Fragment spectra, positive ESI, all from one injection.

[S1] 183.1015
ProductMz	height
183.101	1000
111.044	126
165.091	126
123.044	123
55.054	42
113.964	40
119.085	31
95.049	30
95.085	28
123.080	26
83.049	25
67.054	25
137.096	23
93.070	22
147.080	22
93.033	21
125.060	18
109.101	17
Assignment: Composition C10H15O3+; not identified further. Elutes at 0.0 min.
Annotated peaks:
- 55.054 = C4H7+
- 67.054 = C5H7+
- 83.049 = C5H7O+
- 93.033 = C6H5O+ loss of C4H10O2
- 93.070 = C7H9+ loss of C3H6O3
- 95.049 = C6H7O+ loss of C4H8O2
- 95.085 = C7H11+ loss of C3H4O3
- 109.101 = C8H13+ loss of C2H2O3
- 111.044 = C6H7O2+ loss of C4H8O
- 119.085 = C9H11+ loss of CH2O2 + H2O
- 123.044 = C7H7O2+ loss of C3H8O
- 123.080 = C8H11O+ loss of C2H4O2
- 125.060 = C7H9O2+ loss of C3H6O
- 137.096 = C9H13O+ loss of CH2O2
- 147.080 = C10H11O+ loss of 2 H2O
- 165.091 = C10H13O2+ loss of H2O
- 183.101 = precursor

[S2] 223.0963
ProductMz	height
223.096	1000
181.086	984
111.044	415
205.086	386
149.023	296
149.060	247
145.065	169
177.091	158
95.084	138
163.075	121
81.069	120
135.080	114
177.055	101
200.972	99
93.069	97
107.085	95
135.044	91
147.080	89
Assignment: C12H15O4+; most likely C12H14O4 as [M+H]+. No structure assigned. Elutes at 0.1 min.
Annotated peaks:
- 107.085 = C8H11+
- 111.044 = C6H7O2+
- 135.044 = C8H7O2+ loss of C4H8O2
- 135.080 = C9H11O+ loss of C3H4O3
- 145.065 = C10H9O+ loss of C2H6O3
- 147.080 = C10H11O+ loss of C2H4O3
- 149.023 = C8H5O3+ loss of C4H10O
- 149.060 = C9H9O2+ loss of C3H6O2
- 163.075 = C10H11O2+ loss of C2H4O2
- 177.055 = C10H9O3+ loss of C2H6O
- 177.091 = C11H13O2+ loss of CH2O2
- 181.086 = C10H13O3+ loss of C2H2O
- 205.086 = C12H13O3+ loss of H2O
- 223.096 = precursor

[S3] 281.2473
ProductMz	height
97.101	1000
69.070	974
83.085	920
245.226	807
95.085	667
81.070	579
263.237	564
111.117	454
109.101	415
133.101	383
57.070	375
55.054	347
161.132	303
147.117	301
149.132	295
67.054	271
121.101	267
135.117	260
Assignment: Composition C18H33O2+; not identified further. Elutes at 0.2 min.
Annotated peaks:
- 55.054 = C4H7+
- 57.070 = C4H9+
- 67.054 = C5H7+
- 69.070 = C5H9+
- 81.070 = C6H9+
- 83.085 = C6H11+
- 95.085 = C7H11+
- 97.101 = C7H13+
- 109.101 = C8H13+
- 111.117 = C8H15+
- 133.101 = C10H13+
- 135.117 = C10H15+
- 147.117 = C11H15+
- 149.132 = C11H17+
- 245.226 = C18H29+ loss of 2 H2O
- 263.237 = C18H31O+ loss of H2O

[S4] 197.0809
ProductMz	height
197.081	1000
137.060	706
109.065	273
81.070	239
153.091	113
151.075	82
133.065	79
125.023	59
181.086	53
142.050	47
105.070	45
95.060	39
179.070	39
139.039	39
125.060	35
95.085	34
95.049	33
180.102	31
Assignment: Level 3: related to the [M+H]+ ion of Terrein, CCCC1CC(=O)C(=O)C1=O, with +C2H2O (+42.0106 Da). Formula C10H12O4, [M+H]+. The link is tentative. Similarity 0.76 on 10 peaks. Elutes at 0.2 min.
Annotated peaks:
- 81.070 = C6H9+
- 95.049 = C6H7O+
- 109.065 = C7H9O+ loss of C3H4O3
- 133.065 = C9H9O+ loss of CH2O2 + H2O
- 137.060 = C8H9O2+ loss of C2H4O2
- 151.075 = C9H11O2+ loss of CH2O2
- 179.070 = C10H11O3+ loss of H2O
- 197.081 = precursor

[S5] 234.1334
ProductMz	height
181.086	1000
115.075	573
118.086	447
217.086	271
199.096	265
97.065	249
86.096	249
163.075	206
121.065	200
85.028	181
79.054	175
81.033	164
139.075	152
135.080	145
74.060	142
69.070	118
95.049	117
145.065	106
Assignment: Composition C10H20NO5+; not identified further. Elutes at 0.3 min.
Annotated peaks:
- 69.070 = C5H9+
- 79.054 = C6H7+
- 81.033 = C5H5O+
- 85.028 = C4H5O2+
- 95.049 = C6H7O+
- 97.065 = C6H9O+
- 115.075 = C6H11O2+
- 121.065 = C8H9O+
- 135.080 = C9H11O+ loss of CH9NO4
- 139.075 = C8H11O2+ loss of C2H9NO3
- 145.065 = C10H9O+ loss of H11NO4
- 163.075 = C10H11O2+ loss of H9NO3
- 181.086 = C10H13O3+ loss of 2 H2O + NH3
- 199.096 = C10H15O4+ loss of H2O + NH3

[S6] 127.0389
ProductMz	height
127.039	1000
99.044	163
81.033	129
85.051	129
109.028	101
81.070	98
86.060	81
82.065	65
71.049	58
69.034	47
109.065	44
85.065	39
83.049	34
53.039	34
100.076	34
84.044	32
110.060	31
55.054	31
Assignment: Composition C6H7O3+; not identified further. Elutes at 0.4 min.
Annotated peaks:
- 53.039 = C4H5+ loss of C2H2O3
- 55.054 = C4H7+ loss of C2O3
- 69.034 = C4H5O+ loss of C2H2O2
- 71.049 = C4H7O+ loss of C2O2
- 81.033 = C5H5O+ loss of CH2O2
- 83.049 = C5H7O+ loss of CO2
- 99.044 = C5H7O2+ loss of CO
- 109.028 = C6H5O2+ loss of H2O
- 127.039 = precursor

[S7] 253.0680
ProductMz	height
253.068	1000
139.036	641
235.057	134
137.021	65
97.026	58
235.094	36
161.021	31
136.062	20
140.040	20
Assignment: C10H14NaO6+; most likely C10H14O6 as [M+Na]+. No structure assigned. Elutes at 0.5 min.
Annotated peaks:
- 97.026 = C3H6NaO2+
- 137.021 = C5H6NaO3+
- 139.036 = C5H8NaO3+
- 161.021 = C7H6NaO3+ loss of C3H8O3
- 235.057 = C10H12NaO5+ loss of H2O
- 253.068 = precursor

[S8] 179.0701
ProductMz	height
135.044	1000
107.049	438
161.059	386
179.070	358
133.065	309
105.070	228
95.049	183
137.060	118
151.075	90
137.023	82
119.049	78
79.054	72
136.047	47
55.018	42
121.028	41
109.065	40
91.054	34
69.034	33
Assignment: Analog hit: Caffeic acid | O=C(O)C=Cc1ccc(O)c(O)c1 | [M+H-H2O]+ | delta +16.0313 | +CH4. That gives C10H11O3+. The link is tentative. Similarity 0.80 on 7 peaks. Elutes at 0.5 min.
Annotated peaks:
- 79.054 = C6H7+
- 95.049 = C6H7O+ loss of C4H4O2
- 105.070 = C8H9+ loss of C2H2O3
- 107.049 = C7H7O+ loss of C3H4O2
- 133.065 = C9H9O+ loss of CH2O2
- 135.044 = C8H7O2+ loss of C2H4O
- 151.075 = C9H11O2+ loss of CO
- 161.059 = C10H9O2+ loss of H2O
- 179.070 = precursor

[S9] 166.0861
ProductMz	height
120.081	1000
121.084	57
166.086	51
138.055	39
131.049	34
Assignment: Composition C9H12NO2+; not identified further. Class: Carboxylic acids and derivatives. Elutes at 0.5 min.
Annotated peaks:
- 120.081 = C8H10N+ loss of CH2O2
- 166.086 = precursor

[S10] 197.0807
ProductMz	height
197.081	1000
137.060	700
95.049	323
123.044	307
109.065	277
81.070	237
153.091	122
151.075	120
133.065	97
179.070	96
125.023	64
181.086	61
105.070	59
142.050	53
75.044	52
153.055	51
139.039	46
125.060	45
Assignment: Composition C10H13O4+; not identified further. Elutes at 0.5 min.
Annotated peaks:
- 75.044 = C3H7O2+
- 81.070 = C6H9+
- 95.049 = C6H7O+
- 105.070 = C8H9+ loss of C2H4O4
- 109.065 = C7H9O+ loss of C3H4O3
- 123.044 = C7H7O2+ loss of C3H6O2
- 125.023 = C6H5O3+ loss of C4H8O
- 125.060 = C7H9O2+ loss of C3H4O2
- 133.065 = C9H9O+ loss of CH2O2 + H2O
- 137.060 = C8H9O2+ loss of C2H4O2
- 139.039 = C7H7O3+ loss of C3H6O
- 151.075 = C9H11O2+ loss of CH2O2
- 153.055 = C8H9O3+ loss of C2H4O
- 153.091 = C9H13O2+ loss of CO2
- 179.070 = C10H11O3+ loss of H2O
- 197.081 = precursor

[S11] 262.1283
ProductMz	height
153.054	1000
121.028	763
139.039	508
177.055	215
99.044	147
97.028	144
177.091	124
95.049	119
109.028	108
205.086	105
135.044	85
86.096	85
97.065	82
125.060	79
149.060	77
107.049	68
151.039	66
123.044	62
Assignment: C11H20NO6+; most likely C11H16O6 as [M+NH4]+. No structure assigned. Elutes at 0.5 min.
Annotated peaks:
- 95.049 = C6H7O+
- 97.028 = C5H5O2+
- 97.065 = C6H9O+
- 99.044 = C5H7O2+
- 107.049 = C7H7O+
- 109.028 = C6H5O2+
- 121.028 = C7H5O2+
- 123.044 = C7H7O2+
- 125.060 = C7H9O2+
- 135.044 = C8H7O2+
- 139.039 = C7H7O3+
- 149.060 = C9H9O2+
- 151.039 = C8H7O3+
- 153.054 = C8H9O3+
- 177.055 = C10H9O3+ loss of CH11NO3

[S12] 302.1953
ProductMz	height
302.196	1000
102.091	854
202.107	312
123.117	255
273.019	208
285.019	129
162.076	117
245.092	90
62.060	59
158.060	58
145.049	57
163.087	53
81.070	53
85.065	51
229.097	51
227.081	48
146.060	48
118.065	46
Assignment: C15H28NO5+; most likely C15H27NO5 as [M+H]+. No structure assigned. Elutes at 0.6 min.
Annotated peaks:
- 62.060 = C2H8NO+
- 81.070 = C6H9+
- 85.065 = C5H9O+
- 102.091 = C5H12NO+
- 118.065 = C8H8N+
- 123.117 = C9H15+
- 145.049 = C6H9O4+
- 146.060 = C9H8NO+
- 158.060 = C10H8NO+
- 162.076 = C6H12NO4+
- 202.107 = C9H16NO4+
- 302.196 = precursor
Structure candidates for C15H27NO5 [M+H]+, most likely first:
- CC1(C)CC(O)CC(C)(C)N1CCOC(=O)CCC(=O)O (0.30)
- CC1(C)CC(OC(=O)CCC(=O)O)CC(C)(C)N1CCO (0.30)
- something else (0.40)

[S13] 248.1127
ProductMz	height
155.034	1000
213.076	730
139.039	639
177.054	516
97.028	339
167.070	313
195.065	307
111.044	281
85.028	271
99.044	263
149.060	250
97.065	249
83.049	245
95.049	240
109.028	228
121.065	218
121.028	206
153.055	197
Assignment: C10H18NO6+; most likely C10H14O6 as [M+NH4]+. No structure assigned. Elutes at 0.6 min.
Annotated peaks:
- 83.049 = C5H7O+
- 85.028 = C4H5O2+
- 95.049 = C6H7O+
- 97.028 = C5H5O2+
- 97.065 = C6H9O+
- 99.044 = C5H7O2+
- 109.028 = C6H5O2+
- 111.044 = C6H7O2+
- 121.028 = C7H5O2+
- 121.065 = C8H9O+
- 139.039 = C7H7O3+
- 149.060 = C9H9O2+ loss of CH9NO4
- 153.055 = C8H9O3+ loss of C2H9NO3
- 155.034 = C7H7O4+ loss of C3H11NO2
- 167.070 = C9H11O3+ loss of CH7NO3
- 177.054 = C10H9O3+ loss of H9NO3
- 195.065 = C10H11O4+ loss of 2 H2O + NH3
- 213.076 = C10H13O5+ loss of H2O + NH3

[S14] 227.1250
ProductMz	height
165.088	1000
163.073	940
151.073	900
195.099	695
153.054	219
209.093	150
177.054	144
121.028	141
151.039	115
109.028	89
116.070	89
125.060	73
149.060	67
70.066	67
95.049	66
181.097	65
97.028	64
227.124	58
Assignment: Composition C10H20NaO4+; not identified further. Another ion of the same compound would help confirm this. Elutes at 0.6 min.
Annotated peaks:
- 95.049 = C6H7O+
- 97.028 = C5H5O2+
- 125.060 = C7H9O2+
- 151.073 = C7H12NaO2+ loss of C3H8O2
- 165.088 = C8H14NaO2+ loss of C2H6O2
- 195.099 = C9H16NaO3+ loss of CH4O
- 227.124 = precursor

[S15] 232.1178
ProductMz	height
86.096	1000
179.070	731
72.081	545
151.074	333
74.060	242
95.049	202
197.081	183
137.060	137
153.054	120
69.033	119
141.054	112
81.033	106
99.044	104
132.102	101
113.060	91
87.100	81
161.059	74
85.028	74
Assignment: Composition C10H18NO5+; not identified further. Elutes at 0.6 min.
Annotated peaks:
- 69.033 = C4H5O+
- 81.033 = C5H5O+
- 85.028 = C4H5O2+
- 95.049 = C6H7O+
- 99.044 = C5H7O2+
- 113.060 = C6H9O2+
- 137.060 = C8H9O2+ loss of C2H9NO3
- 141.054 = C7H9O3+ loss of C3H9NO2
- 153.054 = C8H9O3+ loss of C2H9NO2
- 161.059 = C10H9O2+ loss of H9NO3
- 179.070 = C10H11O3+ loss of 2 H2O + NH3
- 197.081 = C10H13O4+ loss of H2O + NH3

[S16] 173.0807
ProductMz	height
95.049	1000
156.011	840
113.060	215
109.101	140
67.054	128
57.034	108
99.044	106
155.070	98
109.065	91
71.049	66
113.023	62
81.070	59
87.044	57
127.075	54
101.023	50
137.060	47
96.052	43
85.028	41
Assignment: Composition C8H13O4+; not identified further. Elutes at 0.6 min.
Annotated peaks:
- 57.034 = C3H5O+
- 67.054 = C5H7+
- 71.049 = C4H7O+
- 81.070 = C6H9+ loss of C2H4O4
- 85.028 = C4H5O2+ loss of C4H8O2
- 87.044 = C4H7O2+ loss of C4H6O2
- 95.049 = C6H7O+ loss of C2H6O3
- 99.044 = C5H7O2+ loss of C3H6O2
- 101.023 = C4H5O3+ loss of C4H8O
- 109.065 = C7H9O+ loss of CH2O2 + H2O
- 113.023 = C5H5O3+ loss of C3H8O
- 113.060 = C6H9O2+ loss of C2H4O2
- 127.075 = C7H11O2+ loss of CH2O2
- 137.060 = C8H9O2+ loss of 2 H2O
- 155.070 = C8H11O3+ loss of H2O

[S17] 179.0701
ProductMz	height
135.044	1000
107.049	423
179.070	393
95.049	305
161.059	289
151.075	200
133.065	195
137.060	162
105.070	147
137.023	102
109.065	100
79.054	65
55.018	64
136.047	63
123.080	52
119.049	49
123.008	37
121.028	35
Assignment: Composition C10H11O3+; not identified further. Elutes at 0.7 min.
Annotated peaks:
- 55.018 = C3H3O+
- 79.054 = C6H7+
- 95.049 = C6H7O+ loss of C4H4O2
- 105.070 = C8H9+ loss of C2H2O3
- 107.049 = C7H7O+ loss of C3H4O2
- 109.065 = C7H9O+ loss of C3H2O2
- 119.049 = C8H7O+ loss of C2H4O2
- 123.080 = C8H11O+ loss of C2O2
- 133.065 = C9H9O+ loss of CH2O2
- 135.044 = C8H7O2+ loss of C2H4O
- 137.023 = C7H5O3+ loss of C3H6
- 137.060 = C8H9O2+ loss of C2H2O
- 151.075 = C9H11O2+ loss of CO
- 161.059 = C10H9O2+ loss of H2O
- 179.070 = precursor

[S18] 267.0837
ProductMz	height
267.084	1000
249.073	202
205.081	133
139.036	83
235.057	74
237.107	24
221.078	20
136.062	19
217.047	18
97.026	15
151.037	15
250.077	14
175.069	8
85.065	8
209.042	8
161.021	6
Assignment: C11H16NaO6+; most likely C11H16O6 as [M+Na]+. No structure assigned. Elutes at 0.7 min.
Annotated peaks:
- 97.026 = C3H6NaO2+
- 139.036 = C5H8NaO3+
- 151.037 = C6H8NaO3+
- 221.078 = C10H14NaO4+ loss of CH2O2
- 235.057 = C10H12NaO5+ loss of CH4O
- 249.073 = C11H14NaO5+ loss of H2O
- 267.084 = precursor

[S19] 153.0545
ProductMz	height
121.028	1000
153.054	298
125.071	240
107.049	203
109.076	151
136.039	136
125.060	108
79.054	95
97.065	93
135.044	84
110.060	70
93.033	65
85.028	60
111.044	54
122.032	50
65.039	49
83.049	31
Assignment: Composition C8H9O3+; not identified further. Elutes at 0.7 min.
Annotated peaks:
- 65.039 = C5H5+ loss of C3H4O3
- 79.054 = C6H7+ loss of C2H2O3
- 85.028 = C4H5O2+ loss of C4H4O
- 93.033 = C6H5O+ loss of C2H4O2
- 97.065 = C6H9O+ loss of C2O2
- 107.049 = C7H7O+ loss of CH2O2
- 111.044 = C6H7O2+ loss of C2H2O
- 121.028 = C7H5O2+ loss of CH4O
- 125.060 = C7H9O2+ loss of CO
- 135.044 = C8H7O2+ loss of H2O
- 153.054 = precursor

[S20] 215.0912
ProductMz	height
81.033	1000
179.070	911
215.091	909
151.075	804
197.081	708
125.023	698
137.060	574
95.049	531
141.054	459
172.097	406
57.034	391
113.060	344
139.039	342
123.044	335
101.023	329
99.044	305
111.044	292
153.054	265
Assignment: C10H15O5+; most likely C10H14O5 as [M+H]+. No structure assigned. Elutes at 0.7 min.
Annotated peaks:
- 57.034 = C3H5O+
- 81.033 = C5H5O+
- 95.049 = C6H7O+
- 99.044 = C5H7O2+
- 101.023 = C4H5O3+
- 111.044 = C6H7O2+
- 113.060 = C6H9O2+
- 123.044 = C7H7O2+ loss of C3H8O3
- 125.023 = C6H5O3+ loss of C4H10O2
- 137.060 = C8H9O2+ loss of C2H6O3
- 139.039 = C7H7O3+ loss of C3H8O2
- 141.054 = C7H9O3+ loss of C3H6O2
- 151.075 = C9H11O2+ loss of CH2O2 + H2O
- 153.054 = C8H9O3+ loss of C2H6O2
- 179.070 = C10H11O3+ loss of 2 H2O
- 197.081 = C10H13O4+ loss of H2O
- 215.091 = precursor

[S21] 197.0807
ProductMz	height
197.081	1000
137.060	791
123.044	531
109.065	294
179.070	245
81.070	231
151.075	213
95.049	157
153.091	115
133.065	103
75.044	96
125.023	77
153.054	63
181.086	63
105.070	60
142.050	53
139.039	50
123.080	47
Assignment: Composition C10H13O4+; not identified further. Elutes at 0.7 min.
Annotated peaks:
- 75.044 = C3H7O2+
- 81.070 = C6H9+
- 95.049 = C6H7O+
- 105.070 = C8H9+ loss of C2H4O4
- 109.065 = C7H9O+ loss of C3H4O3
- 123.044 = C7H7O2+ loss of C3H6O2
- 123.080 = C8H11O+ loss of C2H2O3
- 125.023 = C6H5O3+ loss of C4H8O
- 133.065 = C9H9O+ loss of CH2O2 + H2O
- 137.060 = C8H9O2+ loss of C2H4O2
- 139.039 = C7H7O3+ loss of C3H6O
- 151.075 = C9H11O2+ loss of CH2O2
- 153.054 = C8H9O3+ loss of C2H4O
- 153.091 = C9H13O2+ loss of CO2
- 179.070 = C10H11O3+ loss of H2O
- 197.081 = precursor

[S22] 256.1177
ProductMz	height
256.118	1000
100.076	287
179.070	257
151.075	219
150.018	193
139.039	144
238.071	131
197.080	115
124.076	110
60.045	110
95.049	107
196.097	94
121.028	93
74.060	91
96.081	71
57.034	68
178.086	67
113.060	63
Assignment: Composition C12H18NO5+; not identified further. Elutes at 0.7 min.
Annotated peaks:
- 57.034 = C3H5O+
- 60.045 = C2H6NO+
- 74.060 = C3H8NO+
- 95.049 = C6H7O+
- 96.081 = C6H10N+
- 100.076 = C5H10NO+
- 113.060 = C6H9O2+
- 121.028 = C7H5O2+
- 124.076 = C7H10NO+
- 139.039 = C7H7O3+
- 151.075 = C9H11O2+
- 178.086 = C10H12NO2+ loss of C2H6O3
- 179.070 = C10H11O3+ loss of C2H7NO2
- 196.097 = C10H14NO3+ loss of C2H4O2
- 197.080 = C10H13O4+ loss of C2H5NO
- 256.118 = precursor

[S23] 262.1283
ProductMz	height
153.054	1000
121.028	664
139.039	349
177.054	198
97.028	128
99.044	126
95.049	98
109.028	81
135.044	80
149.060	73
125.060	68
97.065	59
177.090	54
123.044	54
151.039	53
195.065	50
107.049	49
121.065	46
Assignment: C11H20NO6+; most likely C11H16O6 as [M+NH4]+. No structure assigned. Elutes at 0.7 min.
Annotated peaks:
- 95.049 = C6H7O+
- 97.028 = C5H5O2+
- 97.065 = C6H9O+
- 99.044 = C5H7O2+
- 107.049 = C7H7O+
- 109.028 = C6H5O2+
- 121.028 = C7H5O2+
- 121.065 = C8H9O+
- 123.044 = C7H7O2+
- 125.060 = C7H9O2+
- 135.044 = C8H7O2+
- 139.039 = C7H7O3+
- 149.060 = C9H9O2+
- 151.039 = C8H7O3+
- 153.054 = C8H9O3+
- 177.054 = C10H9O3+ loss of CH11NO3
- 195.065 = C10H11O4+ loss of CH9NO2

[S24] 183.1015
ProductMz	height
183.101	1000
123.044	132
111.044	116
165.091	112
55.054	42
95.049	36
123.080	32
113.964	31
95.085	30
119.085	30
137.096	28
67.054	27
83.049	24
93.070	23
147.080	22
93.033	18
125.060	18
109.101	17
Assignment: Composition C10H15O3+; not identified further. Elutes at 0.8 min.
Annotated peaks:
- 55.054 = C4H7+
- 67.054 = C5H7+
- 83.049 = C5H7O+
- 93.033 = C6H5O+ loss of C4H10O2
- 93.070 = C7H9+ loss of C3H6O3
- 95.049 = C6H7O+ loss of C4H8O2
- 95.085 = C7H11+ loss of C3H4O3
- 109.101 = C8H13+ loss of C2H2O3
- 111.044 = C6H7O2+ loss of C4H8O
- 119.085 = C9H11+ loss of CH2O2 + H2O
- 123.044 = C7H7O2+ loss of C3H8O
- 123.080 = C8H11O+ loss of C2H4O2
- 125.060 = C7H9O2+ loss of C3H6O
- 137.096 = C9H13O+ loss of CH2O2
- 147.080 = C10H11O+ loss of 2 H2O
- 165.091 = C10H13O2+ loss of H2O
- 183.101 = precursor

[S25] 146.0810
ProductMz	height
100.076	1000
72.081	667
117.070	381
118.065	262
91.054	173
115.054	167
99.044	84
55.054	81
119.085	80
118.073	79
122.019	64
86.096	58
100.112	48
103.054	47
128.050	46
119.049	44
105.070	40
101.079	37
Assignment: C6H12NO3+; most likely C6H11NO3 as [M+H]+. No structure assigned. Elutes at 0.8 min.
Annotated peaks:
- 55.054 = C4H7+ loss of C2H5NO3
- 72.081 = C4H10N+ loss of C2H2O3
- 99.044 = C5H7O2+ loss of CH5NO
- 100.076 = C5H10NO+ loss of CH2O2
Structure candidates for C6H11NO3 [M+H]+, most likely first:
- 2-formamido-3-methylbutanoic acid, CC(C)C(NC=O)C(=O)O (0.48)
- something else (0.52)

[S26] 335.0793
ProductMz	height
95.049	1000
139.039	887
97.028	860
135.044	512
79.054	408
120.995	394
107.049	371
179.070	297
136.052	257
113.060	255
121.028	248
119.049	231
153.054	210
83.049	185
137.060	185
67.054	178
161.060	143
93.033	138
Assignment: Ion C13H19O8S+; neutral C13H18O8S, RDBE 5; structure open. Elutes at 0.8 min.
Annotated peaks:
- 67.054 = C5H7+
- 79.054 = C6H7+
- 83.049 = C5H7O+
- 93.033 = C6H5O+
- 95.049 = C6H7O+
- 97.028 = C5H5O2+
- 107.049 = C7H7O+
- 113.060 = C6H9O2+
- 119.049 = C8H7O+
- 120.995 = C3H5O3S+
- 121.028 = C7H5O2+
- 135.044 = C8H7O2+
- 136.052 = C8H8O2+•
- 137.060 = C8H9O2+
- 139.039 = C7H7O3+
- 153.054 = C8H9O3+
- 161.060 = C10H9O2+
- 179.070 = C10H11O3+

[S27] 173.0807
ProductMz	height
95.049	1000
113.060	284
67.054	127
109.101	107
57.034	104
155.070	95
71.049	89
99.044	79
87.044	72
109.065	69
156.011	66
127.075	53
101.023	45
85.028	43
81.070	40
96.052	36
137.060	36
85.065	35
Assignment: Composition C8H13O4+; not identified further. Elutes at 0.8 min.
Annotated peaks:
- 57.034 = C3H5O+
- 67.054 = C5H7+
- 71.049 = C4H7O+
- 81.070 = C6H9+ loss of C2H4O4
- 85.028 = C4H5O2+ loss of C4H8O2
- 87.044 = C4H7O2+ loss of C4H6O2
- 95.049 = C6H7O+ loss of C2H6O3
- 99.044 = C5H7O2+ loss of C3H6O2
- 101.023 = C4H5O3+ loss of C4H8O
- 109.065 = C7H9O+ loss of CH2O2 + H2O
- 113.060 = C6H9O2+ loss of C2H4O2
- 127.075 = C7H11O2+ loss of CH2O2
- 155.070 = C8H11O3+ loss of H2O

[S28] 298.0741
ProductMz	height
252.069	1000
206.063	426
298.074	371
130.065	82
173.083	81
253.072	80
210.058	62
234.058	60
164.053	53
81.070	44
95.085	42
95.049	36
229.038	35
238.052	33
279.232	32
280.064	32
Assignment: C13H16NO5S+; most likely C13H15NO5S as [M+H]+. No structure assigned. Elutes at 0.8 min.
Annotated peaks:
- 81.070 = C6H9+
- 95.085 = C7H11+
- 130.065 = C9H8N+
- 164.053 = C9H10NS+
- 206.063 = C11H12NOS+ loss of C2H4O4
- 210.058 = C10H12NO2S+ loss of C3H4O3
- 234.058 = C12H12NO2S+ loss of CH2O2 + H2O
- 252.069 = C12H14NO3S+ loss of CH2O2
- 298.074 = precursor

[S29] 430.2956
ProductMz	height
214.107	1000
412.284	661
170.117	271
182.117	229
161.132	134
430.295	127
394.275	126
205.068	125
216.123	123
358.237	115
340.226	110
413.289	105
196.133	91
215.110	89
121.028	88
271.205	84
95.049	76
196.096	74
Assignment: Level 3: C26H39NO4 | [M+H]+ | CCC(C)c1c(O)c(C(=O)C2C3C(C)CC(C)CC3C=CC2C2(C)OC2C)c(O)n1C or isomer. Elutes at 0.8 min.
Annotated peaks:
- 161.132 = C12H17+
- 170.117 = C9H16NO2+
- 182.117 = C10H16NO2+
- 196.096 = C10H14NO3+
- 196.133 = C11H18NO2+
- 214.107 = C10H16NO4+
- 340.226 = C22H30NO2+ loss of C4H10O2
- 358.237 = C22H32NO3+ loss of C4H8O
- 394.275 = C26H36NO2+ loss of 2 H2O
- 412.284 = C26H38NO3+ loss of H2O
- 430.295 = precursor

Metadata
Sample origin: Alternaria
Acquired on: Q Exactive
Time: 3 weeks
Material: fungal culture extract
Method: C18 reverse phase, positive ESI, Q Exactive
Extract: ethyl acetate
Data set: Chemical and Genetic Fungal Diversity
Keywords: LCMS, ALTERNARIA
Repository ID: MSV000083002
